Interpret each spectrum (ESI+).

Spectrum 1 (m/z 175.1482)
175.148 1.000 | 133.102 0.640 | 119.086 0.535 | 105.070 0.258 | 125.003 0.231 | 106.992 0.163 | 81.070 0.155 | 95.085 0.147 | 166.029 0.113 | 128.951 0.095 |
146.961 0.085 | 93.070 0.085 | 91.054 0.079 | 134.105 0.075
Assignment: Ion formula C13H19+; adduct and structure open. It comes off at 221 s.
Assigned peaks: 81.070 C6H9+ loss of C7H10 | 91.054 C7H7+ loss of C6H12 | 93.070 C7H9+ loss of C6H10 | 95.085 C7H11+ loss of C6H8 | 105.070 C8H9+ loss of C5H10 | 119.086 C9H11+ loss of C4H8 | 133.102 C10H13+ loss of C3H6 | 175.148 C13H19+ precursor

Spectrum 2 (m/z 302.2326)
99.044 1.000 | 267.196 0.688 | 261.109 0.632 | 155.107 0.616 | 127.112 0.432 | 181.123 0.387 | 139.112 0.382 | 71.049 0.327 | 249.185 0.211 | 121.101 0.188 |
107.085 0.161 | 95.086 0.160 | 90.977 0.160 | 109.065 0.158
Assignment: Ion C16H32NO4+, likely [M+NH4]+ of C16H28O4; structure open. It comes off at 224 s.
Assigned peaks: 71.049 C4H7O+ | 95.086 C7H11+ | 99.044 C5H7O2+ | 107.085 C8H11+ | 109.065 C7H9O+ | 121.101 C9H13+ | 127.112 C8H15O+ | 139.112 C9H15O+ | 155.107 C9H15O2+ | 249.185 C16H25O2+ loss of 2 H2O + NH3 | 267.196 C16H27O3+ loss of H2O + NH3

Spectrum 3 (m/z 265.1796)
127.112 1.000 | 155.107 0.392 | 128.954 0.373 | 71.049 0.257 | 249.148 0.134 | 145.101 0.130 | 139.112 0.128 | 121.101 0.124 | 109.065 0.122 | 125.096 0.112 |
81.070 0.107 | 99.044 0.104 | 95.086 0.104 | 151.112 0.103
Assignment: Ion formula C16H25O3+; adduct and structure open. It comes off at 225 s.
Assigned peaks: 71.049 C4H7O+ | 81.070 C6H9+ | 95.086 C7H11+ | 99.044 C5H7O2+ | 109.065 C7H9O+ | 121.101 C9H13+ | 125.096 C8H13O+ | 127.112 C8H15O+ | 139.112 C9H15O+ | 145.101 C11H13+ | 151.112 C10H15O+ | 155.107 C9H15O2+ | 249.148 C15H21O3+ loss of CH4

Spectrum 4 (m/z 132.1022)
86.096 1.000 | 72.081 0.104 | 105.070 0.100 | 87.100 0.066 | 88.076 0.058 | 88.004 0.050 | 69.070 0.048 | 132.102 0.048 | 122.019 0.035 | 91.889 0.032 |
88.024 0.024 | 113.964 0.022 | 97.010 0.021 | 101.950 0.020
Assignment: Ion C6H14NO2+, likely [M+H]+ of C6H13NO2; structure open. It comes off at 227 s.
Assigned peaks: 69.070 C5H9+ loss of CH5NO2 | 72.081 C4H10N+ loss of C2H4O2 | 86.096 C5H12N+ loss of CH2O2 | 88.076 C4H10NO+ loss of C2H4O | 132.102 C6H14NO2+ precursor
Possible structures for C6H13NO2 [M+H]+ (probability): Leucine, CC(C)CC(N)C(=O)O, p=0.35 | Isoleucine, CCC(C)C(N)C(=O)O, p=0.05 | not listed, p=0.60

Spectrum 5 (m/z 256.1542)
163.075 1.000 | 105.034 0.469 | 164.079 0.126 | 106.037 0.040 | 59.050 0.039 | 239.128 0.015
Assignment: Ion C13H22NO4+, likely [M+NH4]+ of C13H18O4; structure open. Likely class: Benzene and substituted derivatives. It comes off at 227 s.
Assigned peaks: 105.034 C7H5O+ | 163.075 C10H11O2+ loss of C3H11NO2
Possible structures for C13H18O4 [M+NH4]+ (probability): 1-(2-hydroxypropoxy)propan-2-yl benzoate, CC(O)COCC(C)OC(=O)c1ccccc1, p=0.13 | 1-(1-hydroxypropan-2-yloxy)propan-2-yl benzoate, CC(CO)OCC(C)OC(=O)c1ccccc1, p=0.10 | 2-(2-hydroxypropoxy)propyl benzoate, CC(O)COC(C)COC(=O)c1ccccc1, p=0.04 | 2-(1-hydroxypropan-2-yloxy)propyl benzoate, CC(CO)OC(C)COC(=O)c1ccccc1, p=0.03 | not listed, p=0.70

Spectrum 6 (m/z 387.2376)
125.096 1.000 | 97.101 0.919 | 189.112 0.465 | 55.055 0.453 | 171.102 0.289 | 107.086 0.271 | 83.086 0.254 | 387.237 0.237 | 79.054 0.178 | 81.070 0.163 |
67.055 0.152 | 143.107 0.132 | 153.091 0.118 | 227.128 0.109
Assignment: Ion formula C20H35O7+; adduct and structure open. It comes off at 232 s.
Assigned peaks: 55.055 C4H7+ | 67.055 C5H7+ | 79.054 C6H7+ | 81.070 C6H9+ | 83.086 C6H11+ | 97.101 C7H13+ | 107.086 C8H11+ | 125.096 C8H13O+ | 143.107 C8H15O2+ | 153.091 C9H13O2+ | 171.102 C9H15O3+ | 189.112 C9H17O4+ | 227.128 C12H19O4+ | 387.237 C20H35O7+ precursor

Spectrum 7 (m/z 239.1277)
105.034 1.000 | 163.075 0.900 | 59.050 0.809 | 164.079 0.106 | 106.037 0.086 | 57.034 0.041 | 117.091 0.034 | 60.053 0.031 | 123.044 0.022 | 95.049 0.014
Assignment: Ion C13H19O4+, likely [M+H]+ of C13H18O4; structure open. It comes off at 233 s.
Assigned peaks: 57.034 C3H5O+ | 59.050 C3H7O+ | 105.034 C7H5O+ | 163.075 C10H11O2+ loss of C3H8O2
Possible structures for C13H18O4 [M+H]+ (probability): 1-(1-hydroxypropan-2-yloxy)propan-2-yl benzoate, CC(CO)OCC(C)OC(=O)c1ccccc1, p=0.05 | 3-(3-hydroxypropoxy)propyl benzoate, O=C(OCCCOCCCO)c1ccccc1, p=0.04 | 1-(2-hydroxypropoxy)propan-2-yl benzoate, CC(O)COCC(C)OC(=O)c1ccccc1, p=0.03 | not listed, p=0.88

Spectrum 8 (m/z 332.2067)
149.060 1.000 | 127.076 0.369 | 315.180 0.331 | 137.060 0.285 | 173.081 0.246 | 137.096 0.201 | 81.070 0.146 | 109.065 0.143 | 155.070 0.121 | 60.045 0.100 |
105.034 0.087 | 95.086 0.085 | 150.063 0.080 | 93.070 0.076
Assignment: Ion formula C16H30NO6+; adduct and structure open. It comes off at 235 s.
Assigned peaks: 81.070 C6H9+ | 93.070 C7H9+ | 95.086 C7H11+ | 105.034 C7H5O+ | 109.065 C7H9O+ | 127.076 C7H11O2+ | 137.060 C8H9O2+ | 137.096 C9H13O+ | 149.060 C9H9O2+ | 155.070 C8H11O3+ | 173.081 C8H13O4+ | 315.180 C16H27O6+ loss of NH3

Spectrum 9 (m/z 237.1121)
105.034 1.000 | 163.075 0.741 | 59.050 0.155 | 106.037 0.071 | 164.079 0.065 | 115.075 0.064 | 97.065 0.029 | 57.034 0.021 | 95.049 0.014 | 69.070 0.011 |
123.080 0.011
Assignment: Ion C13H17O4+, likely [M+H]+ of C13H16O4; structure open. It comes off at 238 s.
Assigned peaks: 59.050 C3H7O+ | 105.034 C7H5O+ | 115.075 C6H11O2+ | 163.075 C10H11O2+ loss of C3H6O2

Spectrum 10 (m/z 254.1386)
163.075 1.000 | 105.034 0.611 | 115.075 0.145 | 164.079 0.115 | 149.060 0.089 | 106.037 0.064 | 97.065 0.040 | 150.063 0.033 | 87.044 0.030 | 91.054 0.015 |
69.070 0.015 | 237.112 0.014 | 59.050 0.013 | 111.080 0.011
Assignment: Ion C13H20NO4+, likely [M+NH4]+ of C13H16O4; structure open. Likely class: Benzene and substituted derivatives. It comes off at 239 s.
Assigned peaks: 97.065 C6H9O+ | 105.034 C7H5O+ | 115.075 C6H11O2+ | 149.060 C9H9O2+ | 163.075 C10H11O2+ loss of C3H9NO2

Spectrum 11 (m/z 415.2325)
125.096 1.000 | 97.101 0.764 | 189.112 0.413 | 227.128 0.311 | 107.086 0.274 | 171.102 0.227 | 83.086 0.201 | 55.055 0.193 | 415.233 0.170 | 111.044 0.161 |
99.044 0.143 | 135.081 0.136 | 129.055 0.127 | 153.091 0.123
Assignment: Ion formula C21H35O8+; adduct and structure open. It comes off at 240 s.
Assigned peaks: 55.055 C4H7+ | 83.086 C6H11+ | 97.101 C7H13+ | 99.044 C5H7O2+ | 107.086 C8H11+ | 111.044 C6H7O2+ | 125.096 C8H13O+ | 129.055 C6H9O3+ | 135.081 C9H11O+ | 153.091 C9H13O2+ | 171.102 C9H15O3+ | 189.112 C9H17O4+ | 227.128 C12H19O4+ | 415.233 C21H35O8+ precursor

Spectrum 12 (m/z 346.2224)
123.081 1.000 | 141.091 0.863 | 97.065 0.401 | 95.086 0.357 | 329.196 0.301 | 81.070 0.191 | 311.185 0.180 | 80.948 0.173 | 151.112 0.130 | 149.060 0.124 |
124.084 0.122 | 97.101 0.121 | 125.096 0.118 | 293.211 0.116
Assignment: Ion C17H32NO6+, likely [M+NH4]+ of C17H28O6; structure open. It comes off at 240 s.
Assigned peaks: 81.070 C6H9+ | 95.086 C7H11+ | 97.065 C6H9O+ | 97.101 C7H13+ | 123.081 C8H11O+ | 125.096 C8H13O+ | 141.091 C8H13O2+ | 149.060 C9H9O2+ | 151.112 C10H15O+ | 311.185 C17H27O5+ loss of H2O + NH3 | 329.196 C17H29O6+ loss of NH3

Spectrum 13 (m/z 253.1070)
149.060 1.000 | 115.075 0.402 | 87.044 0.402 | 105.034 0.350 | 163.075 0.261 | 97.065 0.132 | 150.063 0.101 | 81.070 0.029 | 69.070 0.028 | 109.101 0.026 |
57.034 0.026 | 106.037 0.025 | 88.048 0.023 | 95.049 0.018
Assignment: Ion C13H17O5+, likely [M+H]+ of C13H16O5; structure open. It comes off at 241 s.
Assigned peaks: 87.044 C4H7O2+ | 97.065 C6H9O+ | 105.034 C7H5O+ | 115.075 C6H11O2+ | 149.060 C9H9O2+ | 163.075 C10H11O2+ loss of C3H6O3

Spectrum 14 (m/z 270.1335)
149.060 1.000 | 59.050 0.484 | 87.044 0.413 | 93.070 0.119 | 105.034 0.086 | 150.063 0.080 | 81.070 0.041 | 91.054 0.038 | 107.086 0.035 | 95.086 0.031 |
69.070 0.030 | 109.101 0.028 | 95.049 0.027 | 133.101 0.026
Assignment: Ion C13H20NO5+, likely [M+NH4]+ of C13H16O5; structure open. Likely class: Benzene and substituted derivatives. It comes off at 241 s.
Assigned peaks: 59.050 C3H7O+ | 81.070 C6H9+ | 87.044 C4H7O2+ | 93.070 C7H9+ | 105.034 C7H5O+ | 149.060 C9H9O2+

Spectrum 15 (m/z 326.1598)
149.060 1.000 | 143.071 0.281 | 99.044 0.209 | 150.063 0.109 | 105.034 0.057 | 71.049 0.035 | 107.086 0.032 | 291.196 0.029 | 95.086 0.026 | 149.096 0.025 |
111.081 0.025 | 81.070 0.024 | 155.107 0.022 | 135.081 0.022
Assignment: Ion C16H24NO6+, likely [M+NH4]+ of C16H20O6; structure open. It comes off at 242 s.
Assigned peaks: 99.044 C5H7O2+ | 105.034 C7H5O+ | 143.071 C7H11O3+ | 149.060 C9H9O2+
Possible structures for C16H20O6 [M+NH4]+ (probability): CC(=O)CCC(=O)OCCOCCOC(=O)c1ccccc1 (in silico), p=0.20 | not listed, p=0.80

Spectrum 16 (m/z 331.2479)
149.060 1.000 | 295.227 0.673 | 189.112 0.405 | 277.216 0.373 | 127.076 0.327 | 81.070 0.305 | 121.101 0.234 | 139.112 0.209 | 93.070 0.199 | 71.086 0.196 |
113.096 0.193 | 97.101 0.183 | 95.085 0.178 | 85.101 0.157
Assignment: Ion C18H35O5+, likely [M+H]+ of C18H34O5; structure open. It comes off at 245 s.
Assigned peaks: 71.086 C5H11+ | 81.070 C6H9+ | 85.101 C6H13+ | 93.070 C7H9+ | 95.085 C7H11+ | 97.101 C7H13+ | 113.096 C7H13O+ | 121.101 C9H13+ | 127.076 C7H11O2+ | 139.112 C9H15O+ | 149.060 C9H9O2+ | 189.112 C9H17O4+ | 277.216 C18H29O2+ loss of 3 H2O | 295.227 C18H31O3+ loss of 2 H2O

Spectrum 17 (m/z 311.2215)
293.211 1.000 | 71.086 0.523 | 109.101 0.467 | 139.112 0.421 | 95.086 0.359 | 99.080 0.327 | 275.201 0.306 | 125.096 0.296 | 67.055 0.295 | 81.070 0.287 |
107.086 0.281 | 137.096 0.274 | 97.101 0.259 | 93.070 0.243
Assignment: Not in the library, but it fragments like FA 18:2;O offset by +13.9793 = +O -H2. So [M+H]+ of C18H30O4. The scaffold is a hypothesis. It comes off at 246 s.
Assigned peaks: 67.055 C5H7+ | 71.086 C5H11+ | 81.070 C6H9+ | 93.070 C7H9+ | 95.086 C7H11+ | 97.101 C7H13+ | 99.080 C6H11O+ | 107.086 C8H11+ | 109.101 C8H13+ | 125.096 C8H13O+ | 137.096 C9H13O+ | 139.112 C9H15O+ | 275.201 C18H27O2+ loss of 2 H2O | 293.211 C18H29O3+ loss of H2O

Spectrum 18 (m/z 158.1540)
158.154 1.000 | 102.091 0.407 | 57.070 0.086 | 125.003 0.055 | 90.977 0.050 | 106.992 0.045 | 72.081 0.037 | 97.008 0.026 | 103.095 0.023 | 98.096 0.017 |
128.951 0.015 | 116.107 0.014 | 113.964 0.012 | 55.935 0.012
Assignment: Ion formula C9H20NO+; adduct and structure open. It comes off at 246 s.
Assigned peaks: 57.070 C4H9+ | 72.081 C4H10N+ loss of C5H10O | 98.096 C6H12N+ loss of C3H8O | 102.091 C5H12NO+ loss of C4H8 | 158.154 C9H20NO+ precursor

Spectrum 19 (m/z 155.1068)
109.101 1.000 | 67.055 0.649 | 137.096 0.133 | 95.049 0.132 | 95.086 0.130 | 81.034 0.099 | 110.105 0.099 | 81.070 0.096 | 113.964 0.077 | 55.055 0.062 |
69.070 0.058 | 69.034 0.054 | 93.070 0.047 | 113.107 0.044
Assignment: Ion formula C9H15O2+; adduct and structure open. It comes off at 247 s.
Assigned peaks: 55.055 C4H7+ | 67.055 C5H7+ loss of C4H8O2 | 69.034 C4H5O+ loss of C5H10O | 69.070 C5H9+ loss of C4H6O2 | 81.034 C5H5O+ loss of C4H10O | 81.070 C6H9+ loss of C3H6O2 | 93.070 C7H9+ loss of C2H6O2 | 95.049 C6H7O+ loss of C3H8O | 95.086 C7H11+ loss of C2H4O2 | 109.101 C8H13+ loss of CH2O2 | 137.096 C9H13O+ loss of H2O

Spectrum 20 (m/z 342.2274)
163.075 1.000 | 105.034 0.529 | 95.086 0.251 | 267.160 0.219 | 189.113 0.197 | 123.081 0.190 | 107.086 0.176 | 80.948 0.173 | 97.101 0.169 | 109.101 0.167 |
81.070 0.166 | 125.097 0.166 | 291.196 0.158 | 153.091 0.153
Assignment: Best ion formula, uncertain: C18H32NO5+. It comes off at 248 s.
Assigned peaks: 81.070 C6H9+ | 95.086 C7H11+ | 97.101 C7H13+ | 105.034 C7H5O+ | 107.086 C8H11+ | 109.101 C8H13+ | 123.081 C8H11O+ | 125.097 C8H13O+ | 153.091 C9H13O2+ | 163.075 C10H11O2+ | 189.113 C9H17O4+ | 267.160 C15H23O4+ loss of C3H9NO

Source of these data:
Source: Homo sapiens
MS platform: Q Exactive
Preparation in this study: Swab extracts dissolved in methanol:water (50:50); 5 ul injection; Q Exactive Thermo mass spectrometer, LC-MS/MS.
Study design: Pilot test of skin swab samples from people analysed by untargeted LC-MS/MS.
Extract: methanol:water (50:50)
Method: Q Exactive, LC-MS/MS
Material: skin swab
Study: CMI Loreal pilot swab samples test
Tags: skin
